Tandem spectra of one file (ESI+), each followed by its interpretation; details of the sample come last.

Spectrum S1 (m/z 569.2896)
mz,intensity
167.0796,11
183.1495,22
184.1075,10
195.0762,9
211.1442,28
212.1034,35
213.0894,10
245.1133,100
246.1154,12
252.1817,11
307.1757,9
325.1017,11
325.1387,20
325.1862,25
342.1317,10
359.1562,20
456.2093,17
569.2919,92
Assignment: C25H41N6O9+; most likely C25H40N6O9 as [M+H]+. No structure assigned. RT 3.7 min.
Peak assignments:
167.0796 C8H11N2O2+
183.1495 C10H19N2O+
184.1075 C8H14N3O2+
195.0762 C9H11N2O3+
211.1442 C11H19N2O2+
325.1017 C14H17N2O7+
325.1387 C15H21N2O6+
569.2919 precursor

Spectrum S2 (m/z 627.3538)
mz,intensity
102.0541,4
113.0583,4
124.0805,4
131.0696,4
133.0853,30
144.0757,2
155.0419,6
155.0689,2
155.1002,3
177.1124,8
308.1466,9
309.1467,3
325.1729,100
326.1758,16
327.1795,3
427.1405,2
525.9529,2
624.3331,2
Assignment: Composition C28H52N4NaO10+; not identified further. Likely class: Carboxylic acids and derivatives. RT 6.5 min.
Peak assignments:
131.0696 C6H11O3+
133.0853 C6H13O3+

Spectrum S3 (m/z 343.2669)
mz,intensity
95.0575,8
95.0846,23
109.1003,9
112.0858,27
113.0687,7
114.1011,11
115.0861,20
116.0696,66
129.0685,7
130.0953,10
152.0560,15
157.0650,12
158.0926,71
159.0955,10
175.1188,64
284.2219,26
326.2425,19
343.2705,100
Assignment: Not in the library, but it fragments like FA 12:1 amide of arginine offset by -12.0000 = -C. Formula C17H34N4O3, [M+H]+. The scaffold is a hypothesis. RT 7.4 min.
Peak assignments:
95.0846 C7H11+
109.1003 C8H13+
112.0858 C5H10N3+
113.0687 C5H9N2O+
114.1011 C5H12N3+
115.0861 C5H11N2O+
116.0696 C5H10NO2+
129.0685 C10H9+
130.0953 C5H12N3O+
158.0926 C6H12N3O2+ (loss of C11H23NO)
175.1188 C6H15N4O2+ (loss of C11H20O)
284.2219 C16H30NO3+ (loss of CH5N3)
326.2425 C17H32N3O3+ (loss of NH3)
343.2705 precursor

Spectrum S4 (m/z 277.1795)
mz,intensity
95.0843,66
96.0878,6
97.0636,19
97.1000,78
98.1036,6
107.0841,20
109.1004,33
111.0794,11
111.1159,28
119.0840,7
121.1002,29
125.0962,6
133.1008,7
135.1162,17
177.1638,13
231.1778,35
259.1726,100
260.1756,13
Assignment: C14H29O3S+; most likely C14H28O3S as [M+H]+. No structure assigned. RT 7.6 min.
Peak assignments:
95.0843 C7H11+ (loss of C7H18O3S)
97.0636 C6H9O+ (loss of C8H20O2S)
97.1000 C7H13+ (loss of C7H16O3S)
107.0841 C8H11+ (loss of C6H18O3S)
109.1004 C8H13+ (loss of C6H16O3S)
111.0794 C7H11O+ (loss of C7H18O2S)
111.1159 C8H15+ (loss of C6H14O3S)
119.0840 C9H11+ (loss of C5H18O3S)
121.1002 C9H13+ (loss of C5H16O3S)
125.0962 C8H13O+ (loss of C6H16O2S)
133.1008 C10H13+ (loss of C4H16O3S)
135.1162 C10H15+ (loss of C4H14O3S)
177.1638 C13H21+ (loss of CH8O3S)
231.1778 C13H27OS+ (loss of CH2O2)
259.1726 C14H27O2S+ (loss of H2O)

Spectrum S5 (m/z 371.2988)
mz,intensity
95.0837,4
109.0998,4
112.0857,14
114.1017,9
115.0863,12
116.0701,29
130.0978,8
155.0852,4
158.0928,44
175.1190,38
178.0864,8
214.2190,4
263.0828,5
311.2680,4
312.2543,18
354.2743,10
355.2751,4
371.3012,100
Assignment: C19H39N4O3+; most likely C19H38N4O3 as [M+H]+. No structure assigned. RT 8.4 min.
Peak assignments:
95.0837 C7H11+
109.0998 C8H13+
112.0857 C5H10N3+
114.1017 C5H12N3+
115.0863 C5H11N2O+
116.0701 C5H10NO2+
130.0978 C5H12N3O+
155.0852 C12H11+
175.1190 C6H15N4O2+ (loss of C13H24O)
178.0864 C10H12NO2+ (loss of C9H27N3O)
311.2680 C18H35N2O2+ (loss of CH4N2O)
312.2543 C18H34NO3+ (loss of CH5N3)
354.2743 C19H36N3O3+ (loss of NH3)
371.3012 precursor

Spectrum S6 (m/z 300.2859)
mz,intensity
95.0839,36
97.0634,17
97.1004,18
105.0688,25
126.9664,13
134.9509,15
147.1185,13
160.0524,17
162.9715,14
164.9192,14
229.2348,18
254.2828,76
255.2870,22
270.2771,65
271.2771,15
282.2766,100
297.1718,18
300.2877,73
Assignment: Composition C18H38NO2+; not identified further. RT 10.1 min.
Peak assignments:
95.0839 C7H11+
97.0634 C6H9O+
97.1004 C7H13+
105.0688 C8H9+ (loss of C10H29NO2)
254.2828 C17H36N+ (loss of CH2O2)
270.2771 C17H36NO+ (loss of CH2O)
282.2766 C18H36NO+ (loss of H2O)
300.2877 precursor

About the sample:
Source: Photorhabdus or Xenorhabdus
Acquired on: impact
Preparation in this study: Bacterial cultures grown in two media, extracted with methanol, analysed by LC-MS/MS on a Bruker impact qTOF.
Method: Bruker impact qTOF LC-MS/MS
Extract: methanol
Material: bacterial culture extract
Study: PhotoXeno Thai screen
Tags: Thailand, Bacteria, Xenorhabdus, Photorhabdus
